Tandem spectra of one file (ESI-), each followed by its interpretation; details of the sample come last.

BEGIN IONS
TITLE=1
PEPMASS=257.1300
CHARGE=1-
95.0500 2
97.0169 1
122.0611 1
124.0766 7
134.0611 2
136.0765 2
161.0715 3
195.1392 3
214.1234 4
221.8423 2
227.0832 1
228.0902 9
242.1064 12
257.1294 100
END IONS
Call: Ion formula probably C15H17N2O2-. Retention 8.8 min. Collision energy 30.
Fragment ions: m/z 95.0500 C6H7O-; m/z 122.0611 C7H8NO-; m/z 124.0766 C7H10NO-; m/z 134.0611 C8H8NO-; m/z 136.0765 C8H10NO-; m/z 161.0715 C9H9N2O-; m/z 214.1234 C14H16NO-; m/z 227.0832 C13H11N2O2-; m/z 228.0902 C13H12N2O2-•; m/z 242.1064 C14H14N2O2-•; m/z 257.1294 C15H17N2O2- (precursor)

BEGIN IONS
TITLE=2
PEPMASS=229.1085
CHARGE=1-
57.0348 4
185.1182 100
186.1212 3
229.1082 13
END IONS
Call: Ion C11H17O5-, likely [M-H]- of C11H18O5; structure open. Retention 9.0 min. Collision energy 30.
Fragment ions: m/z 185.1182 C10H17O3-; m/z 229.1082 C11H17O5- (precursor)

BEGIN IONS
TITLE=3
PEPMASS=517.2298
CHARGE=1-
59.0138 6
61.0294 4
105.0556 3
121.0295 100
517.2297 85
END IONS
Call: Ion formula probably C24H37O12-. Retention 9.0 min. Collision energy 30.
Fragment ions: m/z 59.0138 C2H3O2-; m/z 121.0295 C7H5O2-; m/z 517.2297 C24H37O12- (precursor)

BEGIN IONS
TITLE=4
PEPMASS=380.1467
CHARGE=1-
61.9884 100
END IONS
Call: The ion is C17H22N3O7-. Retention 9.0 min. Collision energy 30.

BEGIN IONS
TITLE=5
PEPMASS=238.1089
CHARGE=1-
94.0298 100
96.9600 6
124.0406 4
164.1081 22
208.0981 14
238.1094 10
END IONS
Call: Ion C12H16NO4-, likely [M-H]- of C12H17NO4; structure open. Retention 9.2 min. Collision energy 30.
Candidates for C12H17NO4 [M-H]-, with the chance of each: 1-(5-carboxypentyl)pyrraline, O=Cc1ccc(CO)n1CCCCCC(=O)O, p=0.17; 2-[2-formyl-5-(hydroxymethyl)pyrrol-1-yl]hexanoic acid, CCCCC(C(=O)O)n1c(C=O)ccc1CO, p=0.06; CC(C)CC(C(=O)O)n1c(C=O)ccc1CO (in silico), p=0.05; other, p=0.72
Fragment ions: m/z 94.0298 C5H4NO-; m/z 124.0406 C6H6NO2-; m/z 164.1081 C10H14NO-; m/z 208.0981 C11H14NO3-; m/z 238.1094 C12H16NO4- (precursor)

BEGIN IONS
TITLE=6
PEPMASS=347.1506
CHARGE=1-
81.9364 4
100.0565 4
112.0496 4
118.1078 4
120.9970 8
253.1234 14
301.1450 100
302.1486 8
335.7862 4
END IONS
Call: The ion is C19H23O6-. Retention 9.3 min. Collision energy 30.
Fragment ions: m/z 253.1234 C17H17O2-; m/z 301.1450 C18H21O4-

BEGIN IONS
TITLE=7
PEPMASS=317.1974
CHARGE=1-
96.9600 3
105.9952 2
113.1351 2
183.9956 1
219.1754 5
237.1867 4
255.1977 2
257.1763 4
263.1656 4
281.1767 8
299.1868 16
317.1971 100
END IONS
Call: The ion is C16H29O6-. Retention 9.3 min. Collision energy 30.
Fragment ions: m/z 219.1754 C15H23O-; m/z 237.1867 C15H25O2-; m/z 257.1763 C14H25O4-; m/z 263.1656 C16H23O3-; m/z 299.1868 C16H27O5-; m/z 317.1971 C16H29O6- (precursor)

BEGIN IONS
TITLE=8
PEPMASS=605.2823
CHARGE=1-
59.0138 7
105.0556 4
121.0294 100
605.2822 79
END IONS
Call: The ion is best explained as C28H45O14-. Retention 9.4 min. Collision energy 30.
Fragment ions: m/z 59.0138 C2H3O2-; m/z 105.0556 C4H9O3-; m/z 121.0294 C7H5O2-; m/z 605.2822 C28H45O14- (precursor)

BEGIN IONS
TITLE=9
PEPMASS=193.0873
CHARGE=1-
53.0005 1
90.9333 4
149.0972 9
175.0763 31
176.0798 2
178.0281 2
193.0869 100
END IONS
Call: Ion C11H13O3-, likely [M-H]- of C11H14O3; structure open. Retention 9.4 min. Collision energy 30.
Candidates for C11H14O3 [M-H]-, with the chance of each: 5-(3-hydroxyphenyl)pentanoic Acid, O=C(O)CCCCc1cccc(O)c1, p=0.13; 5-(4-hydroxyphenyl) valeric acid, O=C(O)CCCCc1ccc(O)cc1, p=0.13; 5-(2-hydroxyphenyl)pentanoic acid, O=C(O)CCCCc1ccccc1O, p=0.04; other, p=0.70
Fragment ions: m/z 149.0972 C10H13O-; m/z 175.0763 C11H11O2-; m/z 193.0869 C11H13O3- (precursor)

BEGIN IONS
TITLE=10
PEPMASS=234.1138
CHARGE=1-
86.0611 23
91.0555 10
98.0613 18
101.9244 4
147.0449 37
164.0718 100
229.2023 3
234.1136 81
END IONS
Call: The ion is C13H16NO3-. Class: Carboxylic acids and derivatives. Retention 9.4 min. Collision energy 30.
Fragment ions: m/z 86.0611 C4H8NO-; m/z 91.0555 C7H7-; m/z 98.0613 C5H8NO-; m/z 147.0449 C9H7O2-; m/z 164.0718 C9H10NO2-; m/z 234.1136 C13H16NO3- (precursor)

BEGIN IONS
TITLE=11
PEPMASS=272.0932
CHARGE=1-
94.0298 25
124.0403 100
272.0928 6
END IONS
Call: Ion formula probably C15H14NO4-. Retention 9.5 min. Collision energy 30.
Fragment ions: m/z 94.0298 C5H4NO-; m/z 124.0403 C6H6NO2-; m/z 272.0928 C15H14NO4- (precursor)

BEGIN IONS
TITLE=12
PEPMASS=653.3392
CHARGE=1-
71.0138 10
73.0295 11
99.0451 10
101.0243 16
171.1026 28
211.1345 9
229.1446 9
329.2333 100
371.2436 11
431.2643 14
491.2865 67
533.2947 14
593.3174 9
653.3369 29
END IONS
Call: The ion is C30H53O15-. Retention 9.7 min. Collision energy 30.
Fragment ions: m/z 71.0138 C3H3O2-; m/z 73.0295 C3H5O2-; m/z 99.0451 C5H7O2-; m/z 101.0243 C4H5O3-; m/z 171.1026 C9H15O3-; m/z 211.1345 C12H19O3-; m/z 229.1446 C12H21O4-; m/z 329.2333 C18H33O5-; m/z 371.2436 C20H35O6-; m/z 431.2643 C22H39O8-; m/z 491.2865 C24H43O10-; m/z 533.2947 C26H45O11-; m/z 593.3174 C28H49O13-; m/z 653.3369 C30H53O15- (precursor)

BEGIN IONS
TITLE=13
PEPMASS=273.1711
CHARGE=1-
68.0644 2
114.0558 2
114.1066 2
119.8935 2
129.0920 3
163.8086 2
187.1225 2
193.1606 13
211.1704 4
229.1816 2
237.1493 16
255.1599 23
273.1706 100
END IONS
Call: Ion C14H25O5-, likely [M-H]- of C14H26O5; structure open. Retention 9.8 min. Collision energy 30.
Candidates for C14H26O5 [M-H]-, with the chance of each: 7-hydroxytetradecanedioic acid, O=C(O)CCCCCCC(O)CCCCCC(=O)O, p=0.28; 5-hydroxytetradecanedioic acid, O=C(O)CCCCCCCCC(O)CCCC(=O)O, p=0.06; O=C(O)CCCCCCCC(O)CCCCC(=O)O (in silico), p=0.03; other, p=0.63
Fragment ions: m/z 129.0920 C7H13O2-; m/z 193.1606 C13H21O-; m/z 211.1704 C13H23O2-; m/z 229.1816 C13H25O3-; m/z 237.1493 C14H21O3-; m/z 255.1599 C14H23O4-; m/z 273.1706 C14H25O5- (precursor)

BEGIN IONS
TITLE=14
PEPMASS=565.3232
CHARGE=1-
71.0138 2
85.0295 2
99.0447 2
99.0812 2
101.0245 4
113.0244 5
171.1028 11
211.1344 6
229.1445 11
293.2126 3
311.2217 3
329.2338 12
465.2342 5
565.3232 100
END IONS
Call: The ion is C27H49O12-. Retention 10.0 min. Collision energy 30.
Fragment ions: m/z 71.0138 C3H3O2-; m/z 85.0295 C4H5O2-; m/z 99.0447 C5H7O2-; m/z 99.0812 C6H11O-; m/z 101.0245 C4H5O3-; m/z 113.0244 C5H5O3-; m/z 171.1028 C9H15O3-; m/z 211.1344 C12H19O3-; m/z 229.1445 C12H21O4-; m/z 293.2126 C18H29O3-; m/z 311.2217 C18H31O4-; m/z 329.2338 C18H33O5-; m/z 465.2342 C21H37O11-; m/z 565.3232 C27H49O12- (precursor)

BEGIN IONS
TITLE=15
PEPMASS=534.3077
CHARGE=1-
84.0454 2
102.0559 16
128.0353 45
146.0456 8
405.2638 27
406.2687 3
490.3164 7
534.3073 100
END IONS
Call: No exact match. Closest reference: Glu-CA, CC(CCC(=O)NC(CCC(=O)O)C(=O)O)C1CCC2C3C(O)CC4CC(O)CCC4(C)C3CC(O)C12C ([M-H]- 536.3229), shifted by -2.0157 (-H2). Ion C29H44NO8-, neutral C29H45NO8. Most simply two fewer hydrogens (one more ring or double bond), position undetermined. The formula is firmer than the structure. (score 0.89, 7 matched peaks). Retention 10.5 min. Collision energy 30.
Fragment ions: m/z 84.0454 C4H6NO-; m/z 102.0559 C4H8NO2-; m/z 128.0353 C5H6NO3-; m/z 146.0456 C5H8NO4-; m/z 405.2638 C24H37O5-; m/z 490.3164 C28H44NO6-; m/z 534.3073 C29H44NO8- (precursor)

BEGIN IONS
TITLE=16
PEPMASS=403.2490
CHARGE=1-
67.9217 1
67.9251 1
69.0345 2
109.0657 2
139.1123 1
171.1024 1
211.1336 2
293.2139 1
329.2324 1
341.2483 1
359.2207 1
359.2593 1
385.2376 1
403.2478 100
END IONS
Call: The ion is C24H35O5-. Retention 10.8 min. Collision energy 30.
Fragment ions: m/z 69.0345 C4H5O-; m/z 109.0657 C7H9O-; m/z 139.1123 C9H15O-; m/z 171.1024 C9H15O3-; m/z 211.1336 C12H19O3-; m/z 341.2483 C23H33O2-; m/z 359.2593 C23H35O3-; m/z 385.2376 C24H33O4-; m/z 403.2478 C24H35O5- (precursor)

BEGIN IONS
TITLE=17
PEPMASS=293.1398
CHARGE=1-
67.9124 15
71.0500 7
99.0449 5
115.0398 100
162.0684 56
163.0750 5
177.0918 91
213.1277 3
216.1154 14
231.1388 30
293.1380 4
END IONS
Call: The ion is C16H21O5-. Retention 10.9 min. Collision energy 30.
Fragment ions: m/z 71.0500 C4H7O-; m/z 99.0449 C5H7O2-; m/z 115.0398 C5H7O3-; m/z 162.0684 C10H10O2-•; m/z 177.0918 C11H13O2-; m/z 216.1154 C14H16O2-•; m/z 231.1388 C15H19O2-; m/z 293.1380 C16H21O5- (precursor)

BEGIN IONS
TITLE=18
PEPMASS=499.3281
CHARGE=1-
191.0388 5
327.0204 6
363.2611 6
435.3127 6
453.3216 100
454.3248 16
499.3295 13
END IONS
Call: The ion is C27H47O8-. Retention 10.9 min. Collision energy 30.
Fragment ions: m/z 435.3127 C26H43O5-; m/z 453.3216 C26H45O6-; m/z 499.3295 C27H47O8- (precursor)

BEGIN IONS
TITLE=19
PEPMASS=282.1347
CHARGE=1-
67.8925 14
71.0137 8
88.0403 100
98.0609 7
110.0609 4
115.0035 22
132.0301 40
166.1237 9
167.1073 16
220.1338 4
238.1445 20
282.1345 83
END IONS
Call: Ion C14H20NO5-, likely [M-H]- of C14H21NO5; structure open. Retention 11.0 min. Collision energy 30.
Fragment ions: m/z 71.0137 C3H3O2-; m/z 88.0403 C3H6NO2-; m/z 98.0609 C5H8NO-; m/z 115.0035 C4H3O4-; m/z 132.0301 C4H6NO4-; m/z 166.1237 C10H16NO-; m/z 167.1073 C10H15O2-; m/z 220.1338 C13H18NO2-; m/z 238.1445 C13H20NO3-; m/z 282.1345 C14H20NO5- (precursor)

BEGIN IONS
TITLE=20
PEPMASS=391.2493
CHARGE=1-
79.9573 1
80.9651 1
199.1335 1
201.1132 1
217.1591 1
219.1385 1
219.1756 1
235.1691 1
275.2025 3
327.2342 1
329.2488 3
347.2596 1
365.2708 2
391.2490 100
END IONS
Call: Ion C23H35O5-, likely [M-H]- of C23H36O5; structure open. Retention 11.0 min. Collision energy 30.
Candidates for C23H36O5 [M-H]-, with the chance of each: CC(CC(=O)O)C1CCC2C3C(=O)CC4CC(O)CCC4(C)C3CC(O)C12C, p=0.42; CC12CCC(=O)CC1CC(O)C1C2CC(O)C2(C)C(CCCC(=O)O)CCC12, p=0.11; other, p=0.47
Fragment ions: m/z 199.1335 C11H19O3-; m/z 201.1132 C10H17O4-; m/z 217.1591 C15H21O-; m/z 219.1385 C14H19O2-; m/z 219.1756 C15H23O-; m/z 275.2025 C18H27O2-; m/z 329.2488 C22H33O2-; m/z 347.2596 C22H35O3-; m/z 391.2490 C23H35O5- (precursor)

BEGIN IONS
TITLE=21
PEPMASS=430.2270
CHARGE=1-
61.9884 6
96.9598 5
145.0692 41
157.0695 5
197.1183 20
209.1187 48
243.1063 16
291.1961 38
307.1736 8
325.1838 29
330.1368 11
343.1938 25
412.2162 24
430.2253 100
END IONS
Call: The ion is C21H36NO6S-. Retention 11.1 min. Collision energy 30.
Fragment ions: m/z 96.9598 HO4S-; m/z 145.0692 C7H13OS-; m/z 157.0695 C8H13OS-; m/z 197.1183 C11H17O3-; m/z 209.1187 C12H17O3-; m/z 243.1063 C12H19O3S-; m/z 291.1961 C18H27O3-; m/z 307.1736 C18H27O2S-; m/z 325.1838 C18H29O3S-; m/z 330.1368 C15H24NO5S-; m/z 343.1938 C18H31O4S-; m/z 412.2162 C21H34NO5S-; m/z 430.2253 C21H36NO6S- (precursor)

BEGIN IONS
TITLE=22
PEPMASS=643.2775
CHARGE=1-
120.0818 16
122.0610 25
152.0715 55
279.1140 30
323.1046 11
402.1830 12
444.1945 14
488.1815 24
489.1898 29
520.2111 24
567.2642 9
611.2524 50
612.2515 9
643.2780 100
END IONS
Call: The ion is C35H39N4O8-. Class: Tetrapyrroles and derivatives. Retention 11.3 min. Collision energy 30.
Fragment ions: m/z 120.0818 C8H10N-; m/z 122.0610 C7H8NO-; m/z 152.0715 C8H10NO2-; m/z 279.1140 C17H15N2O2-; m/z 323.1046 C18H15N2O4-; m/z 402.1830 C24H24N3O3-; m/z 488.1815 C27H26N3O6-; m/z 489.1898 C27H27N3O6-•; m/z 611.2524 C34H35N4O7-; m/z 643.2780 C35H39N4O8- (precursor)

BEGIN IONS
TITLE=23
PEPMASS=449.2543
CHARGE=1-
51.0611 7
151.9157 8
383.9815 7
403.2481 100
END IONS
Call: The ion is C25H37O7-. Retention 11.4 min. Collision energy 30.
Fragment ions: m/z 403.2481 C24H35O5-

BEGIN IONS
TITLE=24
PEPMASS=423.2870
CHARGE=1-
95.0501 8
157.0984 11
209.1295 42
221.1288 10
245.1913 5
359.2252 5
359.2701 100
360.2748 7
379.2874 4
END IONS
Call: The ion is best explained as C23H39N2O5-. Retention 11.5 min. Collision energy 30.
Fragment ions: m/z 95.0501 C6H7O-; m/z 157.0984 C7H13N2O2-; m/z 209.1295 C11H17N2O2-; m/z 221.1288 C12H17N2O2-; m/z 245.1913 C17H25O-; m/z 359.2701 C22H35N2O2-

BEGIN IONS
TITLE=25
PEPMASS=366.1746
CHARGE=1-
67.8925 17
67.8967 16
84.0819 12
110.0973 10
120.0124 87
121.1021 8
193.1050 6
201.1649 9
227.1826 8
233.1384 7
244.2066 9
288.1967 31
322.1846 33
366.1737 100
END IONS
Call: Ion C19H28NO4S-, likely [M-H]- of C19H29NO4S; structure open. Class: Carboxylic acids and derivatives. Retention 11.6 min. Collision energy 30.
Fragment ions: m/z 84.0819 C5H10N-; m/z 110.0973 C7H12N-; m/z 120.0124 C3H6NO2S-; m/z 121.1021 C9H13-; m/z 193.1050 C12H17S-; m/z 201.1649 C15H21-; m/z 244.2066 C17H26N-; m/z 288.1967 C18H26NO2-; m/z 322.1846 C18H28NO2S-; m/z 366.1737 C19H28NO4S- (precursor)

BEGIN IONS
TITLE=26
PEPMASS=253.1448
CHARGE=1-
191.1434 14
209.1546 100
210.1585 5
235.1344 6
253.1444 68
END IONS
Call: Ion C14H21O4-, likely [M-H]- of C14H22O4; structure open. Retention 11.7 min. Collision energy 30.
Candidates for C14H22O4 [M-H]-, with the chance of each: 6-methyl-2-(4-methylpent-3-enyl)hept-2-enedioic acid, CC(C)=CCCC(=CCCC(C)C(=O)O)C(=O)O, p=0.09; CC(=CCCC(C)C(=O)O)CCC=C(C)C(=O)O (in silico), p=0.09; 2,4,7,9-tetramethyldeca-2,8-dienedioic acid, CC(=CC(C)CCC(C)C=C(C)C(=O)O)C(=O)O, p=0.04; other, p=0.78
Fragment ions: m/z 191.1434 C13H19O-; m/z 209.1546 C13H21O2-; m/z 235.1344 C14H19O3-; m/z 253.1444 C14H21O4- (precursor)

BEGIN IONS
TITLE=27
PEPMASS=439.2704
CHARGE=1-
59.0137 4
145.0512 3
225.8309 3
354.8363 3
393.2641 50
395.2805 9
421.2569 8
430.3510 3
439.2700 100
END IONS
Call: The ion is C24H39O7-. Retention 11.7 min. Collision energy 30.
Fragment ions: m/z 59.0137 C2H3O2-; m/z 145.0512 C6H9O4-; m/z 393.2641 C23H37O5-; m/z 395.2805 C23H39O5-; m/z 439.2700 C24H39O7- (precursor)

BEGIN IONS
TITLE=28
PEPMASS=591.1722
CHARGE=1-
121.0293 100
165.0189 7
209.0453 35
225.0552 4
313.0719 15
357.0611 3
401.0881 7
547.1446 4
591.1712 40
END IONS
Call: Ion C28H31O14-, likely [M-H]- of C28H32O14; structure open. Retention 11.7 min. Collision energy 30.
Fragment ions: m/z 121.0293 C7H5O2-; m/z 165.0189 C8H5O4-; m/z 209.0453 C10H9O5-; m/z 225.0552 C14H9O3-; m/z 313.0719 C17H13O6-; m/z 401.0881 C20H17O9-; m/z 547.1446 C26H27O13-; m/z 591.1712 C28H31O14- (precursor)

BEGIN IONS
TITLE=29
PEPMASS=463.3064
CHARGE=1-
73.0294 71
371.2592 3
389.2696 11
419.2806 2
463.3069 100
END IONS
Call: The ion is C27H43O6-. Class: Steroids and steroid derivatives. Retention 11.8 min. Collision energy 30.
Fragment ions: m/z 73.0294 C3H5O2-; m/z 371.2592 C24H35O3-; m/z 389.2696 C24H37O4-; m/z 463.3069 C27H43O6- (precursor)

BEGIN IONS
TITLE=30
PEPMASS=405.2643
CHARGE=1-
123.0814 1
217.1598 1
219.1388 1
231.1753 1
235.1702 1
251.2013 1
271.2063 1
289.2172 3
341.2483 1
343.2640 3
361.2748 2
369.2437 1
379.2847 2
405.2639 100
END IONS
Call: C24H38O5, [M-H]-: 7-Ketodeoxycholic acid or an isomer (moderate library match). C12(C)CCC(O)CC1CC(=O)C1C2CC(O)C2(C)C(C(C)CCC(=O)O)CCC12. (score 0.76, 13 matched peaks). Retention 11.8 min. Collision energy 30.
Fragment ions: m/z 123.0814 C8H11O-; m/z 217.1598 C15H21O-; m/z 219.1388 C14H19O2-; m/z 231.1753 C16H23O-; m/z 235.1702 C15H23O2-; m/z 251.2013 C16H27O2-; m/z 271.2063 C19H27O-; m/z 289.2172 C19H29O2-; m/z 341.2483 C23H33O2-; m/z 343.2640 C23H35O2-; m/z 361.2748 C23H37O3-; m/z 369.2437 C24H33O3-; m/z 405.2639 C24H37O5- (precursor)

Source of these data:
MS platform: Thermo Scientific Q Exactive Plus
